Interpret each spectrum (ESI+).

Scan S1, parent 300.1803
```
89.060 | 17
94.066 | 49 "C6H8N+"
120.081 | 11 "C8H10N+"
133.086 | 11
138.091 | 47 "C8H12NO+"
139.099 | 3
156.102 | 22 "C8H14NO2+"
201.091 | 3
219.102 | 8
239.091 | 3
265.107 | 18
283.118 | 3
283.175 | 7
300.181 | 100 "C15H26NO5+ (precursor)"
```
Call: [M+H]+ of C15H25NO5. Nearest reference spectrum Rinderine, CC(C)C(O)(C(=O)OCC1=CCN2CCC(O)C12)C(C)O; the fit is partial, so an isomer is as likely. (Alkaloids and derivatives). Retention time: 154 s.

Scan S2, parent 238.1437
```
91.055 | 19 "C7H7+"
101.060 | 6 "C5H9O2+"
115.076 | 7 "C6H11O2+"
124.076 | 10 "C7H10NO+"
149.071 | 5
178.085 | 8
192.102 | 9 "C11H14NO2+ (C2H6O lost)"
206.081 | 12
210.112 | 5 "C11H16NO3+ (C2H4 lost)"
220.061 | 6
220.096 | 15
220.132 | 9
221.093 | 6
238.144 | 100 "C13H20NO3+ (precursor)"
```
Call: Likely formula C13H19NO3 ([M+H]+, ion C13H20NO3+). Confidence 0.93. Retention time: 152 s.

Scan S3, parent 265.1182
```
131.086 | 7 "C10H11+"
159.080 | 5 "C11H11O+"
203.118 | 9 "C12H15N2O+ (CH2O3 lost)"
205.100 | 4
219.114 | 4 "C12H15N2O2+ (CH2O2 lost)"
219.150 | 5
229.098 | 25 "C13H13N2O2+ (2 H2O lost)"
229.133 | 4
233.092 | 9 "C12H13N2O3+ (CH4O lost)"
247.068 | 4
247.108 | 54 "C13H15N2O3+ (H2O lost)"
247.144 | 19
248.091 | 5
265.119 | 100 "C13H17N2O4+ (precursor)"
```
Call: Composition C13H17N2O4+; not identified further. Confidence 0.99. Retention time: 152 s.

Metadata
Source given for the study: environmental samples
Mass spectrometer: Q Exactive
Preparation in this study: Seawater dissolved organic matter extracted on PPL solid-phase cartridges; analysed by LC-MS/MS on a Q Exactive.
Run details: extract: PPL solid phase extraction; material: seawater dissolved organic matter (PPL extract); setting: coastal survey (MBHUI)
Project: Hawaii SMART and MBHUI coastal survey by LC-MS/MS
Tags: DOM, Hawaii, Non-targeted LC-MS/MS
